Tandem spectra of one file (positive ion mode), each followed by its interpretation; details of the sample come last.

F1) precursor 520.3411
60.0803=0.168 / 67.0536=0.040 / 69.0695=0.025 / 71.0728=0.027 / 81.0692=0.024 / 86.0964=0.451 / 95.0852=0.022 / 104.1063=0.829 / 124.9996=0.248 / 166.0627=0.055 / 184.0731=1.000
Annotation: Level 3: LPC 18:2 | C26H50NO7P | [M+H]+. Double-bond position and branching are not determined. Retention 2.2 min.
Annotated peaks: m/z 60.0803 C3H10N+; m/z 86.0964 C5H12N+; m/z 104.1063 C5H14NO+; m/z 124.9996 C2H6O4P+; m/z 166.0627 C5H13NO3P+; m/z 184.0731 C5H15NO4P+

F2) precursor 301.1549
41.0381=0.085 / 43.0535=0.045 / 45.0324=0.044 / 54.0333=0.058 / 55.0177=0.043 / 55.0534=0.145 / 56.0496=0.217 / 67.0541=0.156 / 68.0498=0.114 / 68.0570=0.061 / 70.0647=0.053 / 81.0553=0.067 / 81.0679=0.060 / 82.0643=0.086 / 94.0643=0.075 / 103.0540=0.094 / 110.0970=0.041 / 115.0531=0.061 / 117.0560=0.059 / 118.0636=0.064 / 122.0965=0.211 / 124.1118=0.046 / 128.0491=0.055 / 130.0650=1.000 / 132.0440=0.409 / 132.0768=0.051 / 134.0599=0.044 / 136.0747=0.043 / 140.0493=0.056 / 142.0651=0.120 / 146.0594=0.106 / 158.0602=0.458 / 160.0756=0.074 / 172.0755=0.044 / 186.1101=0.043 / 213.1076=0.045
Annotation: Likely formula C17H20N2O3 ([M+H]+, ion C17H21N2O3+). (p = 0.92). Retention 1.5 min.
Annotated peaks: m/z 41.0381 C3H5+; m/z 43.0535 C3H7+; m/z 45.0324 C2H5O+; m/z 54.0333 C3H4N+; m/z 55.0177 C3H3O+; m/z 55.0534 C4H7+; m/z 56.0496 C3H6N+; m/z 67.0541 C5H7+; m/z 68.0498 C4H6N+; m/z 70.0647 C4H8N+; m/z 82.0643 C5H8N+; m/z 94.0643 C6H8N+; m/z 103.0540 C8H7+; m/z 110.0970 C7H12N+; m/z 115.0531 C9H7+; m/z 122.0965 C8H12N+; m/z 124.1118 C8H14N+; m/z 128.0491 C9H6N+; m/z 130.0650 C9H8N+; m/z 132.0440 C8H6NO+; m/z 134.0599 C8H8NO+; m/z 136.0747 C8H10NO+; m/z 140.0493 C10H6N+; m/z 142.0651 C10H8N+; m/z 146.0594 C9H8NO+; m/z 158.0602 C10H8NO+; m/z 160.0756 C10H10NO+; m/z 172.0755 C11H10NO+
Ranked candidates for C17H20N2O3 [M+H]+: 0.07 CCOC(=O)C1CC2(C(=O)Nc3ccccc32)N2CCCC12; 0.05 O=C(O)C1CC2(C(=O)Nc3ccccc32)C2(CCCCC2)N1; 0.88 other

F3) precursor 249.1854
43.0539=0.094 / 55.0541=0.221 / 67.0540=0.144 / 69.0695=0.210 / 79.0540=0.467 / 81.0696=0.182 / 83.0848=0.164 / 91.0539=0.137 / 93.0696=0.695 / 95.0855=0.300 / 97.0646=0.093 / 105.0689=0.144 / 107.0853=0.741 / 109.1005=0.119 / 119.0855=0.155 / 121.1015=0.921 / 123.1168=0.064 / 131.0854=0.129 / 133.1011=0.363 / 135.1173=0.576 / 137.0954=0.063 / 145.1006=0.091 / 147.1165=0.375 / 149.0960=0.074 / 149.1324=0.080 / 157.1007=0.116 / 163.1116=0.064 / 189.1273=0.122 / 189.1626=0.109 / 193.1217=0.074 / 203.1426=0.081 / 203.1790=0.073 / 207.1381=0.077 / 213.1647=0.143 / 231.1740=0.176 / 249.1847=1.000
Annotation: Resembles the [M+H]+ spectrum of FA 18:4 (m/z 277.2162); the precursor differs by -C2H4. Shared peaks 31, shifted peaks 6. Likely C16H24O2, observed as [M+H]+. Most simply C2H4 fewer (chain two carbons shorter), position undetermined. The formula is firmer than the structure. Retention 2.1 min.
Annotated peaks: m/z 43.0539 C3H7+; m/z 55.0541 C4H7+; m/z 67.0540 C5H7+; m/z 69.0695 C5H9+; m/z 79.0540 C6H7+; m/z 81.0696 C6H9+; m/z 83.0848 C6H11+; m/z 91.0539 C7H7+; m/z 93.0696 C7H9+; m/z 95.0855 C7H11+; m/z 97.0646 C6H9O+; m/z 105.0689 C8H9+; m/z 107.0853 C8H11+; m/z 109.1005 C8H13+; m/z 119.0855 C9H11+; m/z 121.1015 C9H13+; m/z 123.1168 C9H15+; m/z 131.0854 C10H11+; m/z 133.1011 C10H13+; m/z 135.1173 C10H15+; m/z 137.0954 C9H13O+; m/z 145.1006 C11H13+; m/z 147.1165 C11H15+; m/z 149.1324 C11H17+; m/z 189.1273 C13H17O+ loss of C3H8O; m/z 193.1217 C12H17O2+ loss of C4H8; m/z 207.1381 C13H19O2+ loss of C3H6; m/z 231.1740 C16H23O+ loss of H2O; m/z 249.1847 C16H25O2+ (precursor)

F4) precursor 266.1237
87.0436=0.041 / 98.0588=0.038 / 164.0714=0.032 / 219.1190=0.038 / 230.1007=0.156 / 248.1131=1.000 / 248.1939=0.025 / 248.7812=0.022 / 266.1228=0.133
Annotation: Likely formula C10H19NO7 ([M+H]+, ion C10H20NO7+). (p = 0.98). Retention 0.5 min.
Annotated peaks: m/z 87.0436 C4H7O2+; m/z 230.1007 C10H16NO5+ loss of 2 H2O; m/z 248.1131 C10H18NO6+ loss of H2O; m/z 266.1228 C10H20NO7+ (precursor)
Ranked candidates for C10H19NO7 [M+H]+: 0.12 1-[(3-carboxypropyl)amino]-1-deoxy-fructofuranose, O=C(O)CCCNCC1(O)OC(CO)C(O)C1O; 0.08 O=C(O)CCCNCC1(O)OCC(O)C(O)C1O; 0.06 O=C(O)CCCNCC(=O)C(O)C(O)C(O)CO; 0.03 O=CC(NCCCC(=O)O)C(O)C(O)C(O)CO (in silico); 0.71 other

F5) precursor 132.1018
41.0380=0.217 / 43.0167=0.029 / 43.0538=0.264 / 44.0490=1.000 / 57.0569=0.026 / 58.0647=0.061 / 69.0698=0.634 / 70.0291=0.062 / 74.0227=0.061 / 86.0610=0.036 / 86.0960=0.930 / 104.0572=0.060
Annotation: Tentative: Leucine (C6H13NO2, [M+H]+), CC(C)CC(N)C(=O)O, or a close isomer. Ambiguous: Isoleucine (CCC(C)C(N)C(=O)O) fits too. Retention 0.9 min.
Annotated peaks: m/z 41.0380 C3H5+ loss of C3H9NO2; m/z 43.0538 C3H7+ loss of C3H7NO2; m/z 44.0490 C2H6N+ loss of C4H8O2; m/z 69.0698 C5H9+ loss of CH5NO2; m/z 86.0960 C5H12N+ loss of CH2O2

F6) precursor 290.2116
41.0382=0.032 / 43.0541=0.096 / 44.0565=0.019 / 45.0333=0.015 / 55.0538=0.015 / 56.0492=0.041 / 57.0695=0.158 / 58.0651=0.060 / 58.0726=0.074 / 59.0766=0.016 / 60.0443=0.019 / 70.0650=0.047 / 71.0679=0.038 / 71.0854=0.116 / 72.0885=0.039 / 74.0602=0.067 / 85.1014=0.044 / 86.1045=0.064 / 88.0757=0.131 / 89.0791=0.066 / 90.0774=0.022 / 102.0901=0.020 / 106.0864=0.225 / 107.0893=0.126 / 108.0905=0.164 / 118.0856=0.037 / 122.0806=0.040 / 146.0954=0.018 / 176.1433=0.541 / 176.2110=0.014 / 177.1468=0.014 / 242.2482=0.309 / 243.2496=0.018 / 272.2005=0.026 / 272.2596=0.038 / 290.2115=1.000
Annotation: The ion is C18H28NO2+. (p = 0.99). Retention 1.6 min.
Annotated peaks: m/z 41.0382 C3H5+; m/z 43.0541 C3H7+; m/z 56.0492 C3H6N+; m/z 57.0695 C4H9+; m/z 58.0651 C3H8N+; m/z 70.0650 C4H8N+; m/z 71.0854 C5H11+; m/z 74.0602 C3H8NO+; m/z 85.1014 C6H13+; m/z 88.0757 C4H10NO+; m/z 106.0864 C4H12NO2+; m/z 118.0856 C5H12NO2+; m/z 176.1433 C12H18N+; m/z 272.2005 C18H26NO+ loss of H2O; m/z 290.2115 C18H28NO2+ (precursor)

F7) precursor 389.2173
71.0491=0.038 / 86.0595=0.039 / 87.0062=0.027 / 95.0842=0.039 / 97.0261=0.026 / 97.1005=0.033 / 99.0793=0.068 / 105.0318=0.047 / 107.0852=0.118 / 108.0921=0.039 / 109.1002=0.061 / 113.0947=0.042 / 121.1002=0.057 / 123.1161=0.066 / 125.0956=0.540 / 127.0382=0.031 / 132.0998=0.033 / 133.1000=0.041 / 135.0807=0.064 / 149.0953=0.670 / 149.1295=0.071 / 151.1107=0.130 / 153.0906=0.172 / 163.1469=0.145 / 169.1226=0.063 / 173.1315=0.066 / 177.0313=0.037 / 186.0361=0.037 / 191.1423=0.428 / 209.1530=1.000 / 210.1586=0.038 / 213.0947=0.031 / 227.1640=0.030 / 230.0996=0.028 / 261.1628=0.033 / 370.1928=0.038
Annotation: Likely formula C19H32O8 ([M+H]+, ion C19H33O8+). (p = 0.96). Retention 1.3 min.
Annotated peaks: m/z 99.0793 C6H11O+; m/z 107.0852 C8H11+; m/z 109.1002 C8H13+; m/z 121.1002 C9H13+; m/z 123.1161 C9H15+; m/z 125.0956 C8H13O+; m/z 133.1000 C10H13+; m/z 135.0807 C9H11O+; m/z 149.0953 C10H13O+; m/z 151.1107 C10H15O+; m/z 153.0906 C9H13O2+; m/z 163.1469 C12H19+; m/z 169.1226 C10H17O2+; m/z 173.1315 C13H17+; m/z 191.1423 C13H19O+; m/z 209.1530 C13H21O2+

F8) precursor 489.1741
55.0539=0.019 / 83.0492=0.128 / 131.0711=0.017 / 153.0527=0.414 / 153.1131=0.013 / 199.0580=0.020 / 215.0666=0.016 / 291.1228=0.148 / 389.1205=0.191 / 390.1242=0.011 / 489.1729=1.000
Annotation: Likely formula C23H30O10 ([M+Na]+, ion C23H30NaO10+). Likely class: Benzodioxoles. (p = 0.99). Retention 2.4 min.
Annotated peaks: m/z 55.0539 C4H7+; m/z 83.0492 C5H7O+; m/z 153.0527 C6H10NaO3+; m/z 199.0580 C7H12NaO5+; m/z 291.1228 C16H19O5+; m/z 489.1729 C23H30NaO10+ (precursor)
Ranked candidates for C23H30O10 [M+Na]+: 0.42 CC=C(C)C(=O)OC(c1cc(OC)c2c(c1)OCO2)C(C)OC(=O)C(C)(O)C(C)OC(C)=O; 0.58 other

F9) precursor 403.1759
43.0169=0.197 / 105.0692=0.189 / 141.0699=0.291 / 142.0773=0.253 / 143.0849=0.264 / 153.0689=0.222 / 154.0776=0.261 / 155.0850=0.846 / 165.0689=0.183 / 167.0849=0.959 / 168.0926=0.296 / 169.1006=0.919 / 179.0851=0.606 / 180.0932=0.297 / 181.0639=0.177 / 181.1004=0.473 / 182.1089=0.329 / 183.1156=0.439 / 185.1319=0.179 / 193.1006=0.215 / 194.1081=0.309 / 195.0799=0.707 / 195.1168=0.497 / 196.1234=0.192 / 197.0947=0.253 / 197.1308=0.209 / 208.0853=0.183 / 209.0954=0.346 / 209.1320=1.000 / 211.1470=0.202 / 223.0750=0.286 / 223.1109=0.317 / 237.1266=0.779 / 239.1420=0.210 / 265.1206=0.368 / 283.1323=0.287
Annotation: The ion is C22H27O7+. Another ion of the same compound would help confirm this. (p = 0.91). Retention 2.3 min.
Annotated peaks: m/z 43.0169 C2H3O+; m/z 105.0692 C8H9+; m/z 141.0699 C11H9+; m/z 142.0773 C11H10+•; m/z 143.0849 C11H11+; m/z 153.0689 C12H9+; m/z 154.0776 C12H10+•; m/z 155.0850 C12H11+; m/z 165.0689 C13H9+; m/z 167.0849 C13H11+; m/z 168.0926 C13H12+•; m/z 169.1006 C13H13+; m/z 179.0851 C14H11+; m/z 180.0932 C14H12+•; m/z 181.0639 C13H9O+; m/z 181.1004 C14H13+; m/z 182.1089 C14H14+•; m/z 183.1156 C14H15+; m/z 185.1319 C14H17+; m/z 193.1006 C15H13+; m/z 194.1081 C15H14+•; m/z 195.0799 C14H11O+; m/z 195.1168 C15H15+; m/z 196.1234 C15H16+•; m/z 197.0947 C14H13O+; m/z 209.0954 C15H13O+; m/z 209.1320 C16H17+; m/z 211.1470 C16H19+; m/z 223.0750 C15H11O2+; m/z 223.1109 C16H15O+; m/z 237.1266 C17H17O+; m/z 239.1420 C17H19O+; m/z 265.1206 C18H17O2+; m/z 283.1323 C18H19O3+

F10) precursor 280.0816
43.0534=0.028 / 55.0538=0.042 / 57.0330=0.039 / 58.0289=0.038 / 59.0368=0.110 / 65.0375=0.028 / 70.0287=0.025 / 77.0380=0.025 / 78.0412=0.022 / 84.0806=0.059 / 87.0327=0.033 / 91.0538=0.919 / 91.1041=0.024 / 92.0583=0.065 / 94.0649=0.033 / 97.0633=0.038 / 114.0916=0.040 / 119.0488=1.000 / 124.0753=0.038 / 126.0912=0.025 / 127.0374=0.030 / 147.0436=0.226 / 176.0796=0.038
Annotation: Likely formula C13H13NO6 ([M+H]+, ion C13H14NO6+). (p = 0.96). Retention 1.3 min.
Annotated peaks: m/z 55.0538 C4H7+; m/z 84.0806 C5H10N+; m/z 91.0538 C7H7+; m/z 119.0488 C8H7O+; m/z 147.0436 C9H7O2+
Ranked candidates for C13H13NO6 [M+H]+: 0.48 N-Coumaroyl-aspartic acid, O=C(O)CC(NC(=O)C=Cc1ccc(O)cc1)C(=O)O; 0.52 other

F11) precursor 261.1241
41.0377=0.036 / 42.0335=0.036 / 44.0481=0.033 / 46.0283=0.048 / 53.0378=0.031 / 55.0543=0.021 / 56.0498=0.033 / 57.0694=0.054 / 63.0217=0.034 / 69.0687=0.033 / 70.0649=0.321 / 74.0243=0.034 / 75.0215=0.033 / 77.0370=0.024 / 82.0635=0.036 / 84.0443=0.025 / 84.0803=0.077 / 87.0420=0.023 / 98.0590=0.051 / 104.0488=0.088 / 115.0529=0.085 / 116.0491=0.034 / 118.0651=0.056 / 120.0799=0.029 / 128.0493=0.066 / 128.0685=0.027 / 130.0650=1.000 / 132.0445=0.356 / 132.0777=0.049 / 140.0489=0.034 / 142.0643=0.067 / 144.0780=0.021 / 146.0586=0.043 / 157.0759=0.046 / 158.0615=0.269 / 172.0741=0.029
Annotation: Likely formula C14H16N2O3 ([M+H]+, ion C14H17N2O3+). (p = 0.91). Retention 1.0 min.
Annotated peaks: m/z 46.0283 CH4NO+; m/z 57.0694 C4H9+; m/z 70.0649 C4H8N+; m/z 84.0803 C5H10N+; m/z 98.0590 C5H8NO+; m/z 104.0488 C7H6N+; m/z 118.0651 C8H8N+; m/z 128.0493 C9H6N+; m/z 130.0650 C9H8N+; m/z 132.0445 C8H6NO+; m/z 142.0643 C10H8N+; m/z 157.0759 C10H9N2+

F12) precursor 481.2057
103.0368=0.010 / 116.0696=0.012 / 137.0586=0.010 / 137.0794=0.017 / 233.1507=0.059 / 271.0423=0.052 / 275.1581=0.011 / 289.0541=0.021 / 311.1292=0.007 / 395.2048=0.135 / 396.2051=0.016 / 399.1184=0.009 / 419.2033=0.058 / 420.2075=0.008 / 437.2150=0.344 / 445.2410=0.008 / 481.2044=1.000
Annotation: Likely formula C22H34O10 ([M+Na]+, ion C22H34NaO10+). (p = 0.94). Retention 1.5 min.
Annotated peaks: m/z 233.1507 C13H22NaO2+; m/z 271.0423 C9H12NaO8+; m/z 289.0541 C11H13O9+; m/z 419.2033 C21H32NaO7+ loss of CH2O3; m/z 437.2150 C21H34NaO8+ loss of CO2; m/z 481.2044 C22H34NaO10+ (precursor)
Ranked candidates for C22H34O10 [M+Na]+: 0.35 CC1=CC(=O)CC(C)(C)C1CCC(C)OC1OC(COC(=O)CC(=O)O)C(O)C(O)C1O; 0.65 other

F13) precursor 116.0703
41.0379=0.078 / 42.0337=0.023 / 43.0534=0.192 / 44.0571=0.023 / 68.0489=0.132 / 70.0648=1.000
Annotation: Proline, C5H9NO2, [M+H]+, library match (level 2). SMILES O=C(O)C1CCCN1. Retention 0.7 min.
Annotated peaks: m/z 41.0379 C3H5+ loss of C2H5NO2; m/z 42.0337 C2H4N+ loss of C3H6O2; m/z 43.0534 C3H7+ loss of C2H3NO2; m/z 68.0489 C4H6N+ loss of CH4O2; m/z 70.0648 C4H8N+ pyrrolinium (proline/pyrrolidine immonium)

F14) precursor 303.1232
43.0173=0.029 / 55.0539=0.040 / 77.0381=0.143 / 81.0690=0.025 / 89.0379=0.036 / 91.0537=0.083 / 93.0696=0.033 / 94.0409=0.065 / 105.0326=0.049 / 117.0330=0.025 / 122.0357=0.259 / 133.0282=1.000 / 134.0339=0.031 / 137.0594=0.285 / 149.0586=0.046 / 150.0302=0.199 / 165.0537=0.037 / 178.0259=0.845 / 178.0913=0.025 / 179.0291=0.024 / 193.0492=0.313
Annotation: Likely formula C17H18O5 ([M+H]+, ion C17H19O5+). Likely class: Coumarins and derivatives. (p = 0.95). Retention 2.1 min.
Annotated peaks: m/z 55.0539 C4H7+; m/z 77.0381 C6H5+; m/z 91.0537 C7H7+; m/z 105.0326 C7H5O+; m/z 122.0357 C7H6O2+•; m/z 133.0282 C8H5O2+; m/z 137.0594 C8H9O2+; m/z 149.0586 C9H9O2+; m/z 150.0302 C8H6O3+•; m/z 178.0259 C9H6O4+•; m/z 193.0492 C10H9O4+
Ranked candidates for C17H18O5 [M+H]+: 0.15 COc1cc2ccc(=O)oc2cc1OCC=C(C)CCC=O (in silico); 0.85 other

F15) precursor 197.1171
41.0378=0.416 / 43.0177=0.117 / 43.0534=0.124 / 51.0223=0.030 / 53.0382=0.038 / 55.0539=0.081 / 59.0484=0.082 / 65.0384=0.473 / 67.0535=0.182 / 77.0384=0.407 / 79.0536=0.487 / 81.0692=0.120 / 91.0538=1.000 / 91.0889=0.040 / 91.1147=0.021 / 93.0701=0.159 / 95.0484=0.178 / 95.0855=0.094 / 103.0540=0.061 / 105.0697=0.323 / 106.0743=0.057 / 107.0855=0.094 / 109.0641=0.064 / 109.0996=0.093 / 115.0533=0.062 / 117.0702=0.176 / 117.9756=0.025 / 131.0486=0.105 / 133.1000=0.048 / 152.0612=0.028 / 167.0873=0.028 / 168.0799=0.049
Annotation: Likely formula C11H16O3 ([M+H]+, ion C11H17O3+). (p = 1.00). Retention 1.5 min.
Annotated peaks: m/z 41.0378 C3H5+; m/z 43.0177 C2H3O+; m/z 43.0534 C3H7+; m/z 55.0539 C4H7+; m/z 59.0484 C3H7O+; m/z 65.0384 C5H5+; m/z 67.0535 C5H7+; m/z 77.0384 C6H5+; m/z 79.0536 C6H7+; m/z 81.0692 C6H9+; m/z 91.0538 C7H7+; m/z 93.0701 C7H9+; m/z 95.0484 C6H7O+; m/z 95.0855 C7H11+; m/z 103.0540 C8H7+ loss of C3H10O3; m/z 105.0697 C8H9+ loss of C3H8O3; m/z 107.0855 C8H11+ loss of C3H6O3; m/z 109.0641 C7H9O+ loss of C4H8O2; m/z 115.0533 C9H7+ loss of C2H10O3; m/z 117.0702 C9H9+ loss of C2H8O3; m/z 131.0486 C9H7O+ loss of C2H10O2; m/z 133.1000 C10H13+ loss of CH2O2 + H2O
Ranked candidates for C11H16O3 [M+H]+: 0.48 Loliolide, CC1(C)CC(O)CC2(C)OC(=O)C=C12; 0.03 CC12CCC(C(=CO)C1=O)C(C)(C)O2; 0.49 other

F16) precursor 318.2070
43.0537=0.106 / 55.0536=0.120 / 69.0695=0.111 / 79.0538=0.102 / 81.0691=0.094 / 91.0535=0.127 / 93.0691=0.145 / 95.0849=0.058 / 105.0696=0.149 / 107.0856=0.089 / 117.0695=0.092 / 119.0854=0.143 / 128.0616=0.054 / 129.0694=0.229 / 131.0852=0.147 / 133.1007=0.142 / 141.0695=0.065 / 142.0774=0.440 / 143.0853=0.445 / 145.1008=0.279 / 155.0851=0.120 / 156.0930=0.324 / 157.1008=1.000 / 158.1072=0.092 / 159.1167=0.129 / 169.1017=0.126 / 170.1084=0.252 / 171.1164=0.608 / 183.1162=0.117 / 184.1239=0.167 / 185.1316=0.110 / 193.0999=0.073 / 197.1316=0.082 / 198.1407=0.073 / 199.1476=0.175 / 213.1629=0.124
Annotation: The ion is C19H28NO3+. (p = 0.99). Retention 2.1 min.
Annotated peaks: m/z 43.0537 C3H7+; m/z 55.0536 C4H7+; m/z 69.0695 C5H9+; m/z 79.0538 C6H7+; m/z 81.0691 C6H9+; m/z 91.0535 C7H7+; m/z 93.0691 C7H9+; m/z 95.0849 C7H11+; m/z 105.0696 C8H9+; m/z 107.0856 C8H11+; m/z 117.0695 C9H9+; m/z 119.0854 C9H11+; m/z 129.0694 C10H9+; m/z 131.0852 C10H11+; m/z 133.1007 C10H13+; m/z 141.0695 C11H9+; m/z 142.0774 C11H10+•; m/z 143.0853 C11H11+; m/z 145.1008 C11H13+; m/z 155.0851 C12H11+; m/z 156.0930 C12H12+•; m/z 157.1008 C12H13+; m/z 159.1167 C12H15+; m/z 169.1017 C13H13+; m/z 170.1084 C13H14+•; m/z 171.1164 C13H15+; m/z 183.1162 C14H15+; m/z 184.1239 C14H16+•; m/z 185.1316 C14H17+; m/z 197.1316 C15H17+; m/z 199.1476 C15H19+; m/z 213.1629 C16H21+

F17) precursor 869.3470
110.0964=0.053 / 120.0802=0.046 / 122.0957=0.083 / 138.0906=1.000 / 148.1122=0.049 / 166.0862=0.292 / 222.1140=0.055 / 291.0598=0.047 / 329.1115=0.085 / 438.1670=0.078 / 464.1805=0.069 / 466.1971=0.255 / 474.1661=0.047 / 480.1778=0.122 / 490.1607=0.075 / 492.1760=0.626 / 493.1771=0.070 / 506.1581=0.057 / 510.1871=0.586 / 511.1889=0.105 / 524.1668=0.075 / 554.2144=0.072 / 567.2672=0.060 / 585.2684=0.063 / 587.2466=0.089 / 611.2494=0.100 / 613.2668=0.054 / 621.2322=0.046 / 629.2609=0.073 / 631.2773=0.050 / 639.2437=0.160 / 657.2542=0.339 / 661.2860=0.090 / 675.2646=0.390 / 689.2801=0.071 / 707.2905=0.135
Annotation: Likely formula C42H52N4O16 ([M+H]+, ion C42H53N4O16+). (p = 0.91). Retention 1.5 min.
Annotated peaks: m/z 110.0964 C7H12N+; m/z 120.0802 C8H10N+; m/z 122.0957 C8H12N+; m/z 138.0906 C8H12NO+; m/z 148.1122 C10H14N+; m/z 166.0862 C9H12NO2+; m/z 291.0598 C13H11N2O6+; m/z 329.1115 C17H17N2O5+; m/z 464.1805 C25H26N3O6+; m/z 466.1971 C25H28N3O6+; m/z 474.1661 C26H24N3O6+; m/z 490.1607 C26H24N3O7+; m/z 492.1760 C26H26N3O7+; m/z 510.1871 C26H28N3O8+; m/z 621.2322 C34H37O11+; m/z 639.2437 C34H39O12+; m/z 689.2801 C36H41N4O10+; m/z 707.2905 C36H43N4O11+

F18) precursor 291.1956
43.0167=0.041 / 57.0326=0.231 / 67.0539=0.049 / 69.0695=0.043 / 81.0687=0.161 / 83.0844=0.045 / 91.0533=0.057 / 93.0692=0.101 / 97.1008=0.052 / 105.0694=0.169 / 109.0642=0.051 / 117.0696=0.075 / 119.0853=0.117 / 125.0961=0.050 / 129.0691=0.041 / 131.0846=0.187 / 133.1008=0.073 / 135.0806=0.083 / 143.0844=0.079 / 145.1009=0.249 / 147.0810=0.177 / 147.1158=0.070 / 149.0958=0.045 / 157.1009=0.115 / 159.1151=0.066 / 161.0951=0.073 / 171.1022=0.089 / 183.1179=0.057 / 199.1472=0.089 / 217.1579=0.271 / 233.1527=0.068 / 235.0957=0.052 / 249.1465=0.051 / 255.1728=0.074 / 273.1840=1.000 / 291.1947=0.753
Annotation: The ion is C18H27O3+. (p = 1.00). Retention 1.9 min.
Annotated peaks: m/z 43.0167 C2H3O+; m/z 57.0326 C3H5O+; m/z 67.0539 C5H7+; m/z 69.0695 C5H9+; m/z 81.0687 C6H9+; m/z 83.0844 C6H11+; m/z 91.0533 C7H7+; m/z 93.0692 C7H9+; m/z 97.1008 C7H13+; m/z 105.0694 C8H9+; m/z 109.0642 C7H9O+; m/z 117.0696 C9H9+; m/z 119.0853 C9H11+; m/z 125.0961 C8H13O+; m/z 129.0691 C10H9+; m/z 131.0846 C10H11+; m/z 133.1008 C10H13+; m/z 135.0806 C9H11O+; m/z 143.0844 C11H11+; m/z 145.1009 C11H13+; m/z 147.0810 C10H11O+; m/z 147.1158 C11H15+; m/z 149.0958 C10H13O+; m/z 157.1009 C12H13+; m/z 161.0951 C11H13O+; m/z 199.1472 C15H19+ loss of C3H8O3; m/z 217.1579 C15H21O+ loss of C3H6O2; m/z 233.1527 C15H21O2+ loss of C3H6O; m/z 255.1728 C18H23O+ loss of 2 H2O; m/z 273.1840 C18H25O2+ loss of H2O; m/z 291.1947 C18H27O3+ (precursor)

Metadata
Source: Thapsia garganica
Preparation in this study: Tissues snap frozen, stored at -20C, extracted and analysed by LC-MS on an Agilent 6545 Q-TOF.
Data set: Thapsia Chemical Defense
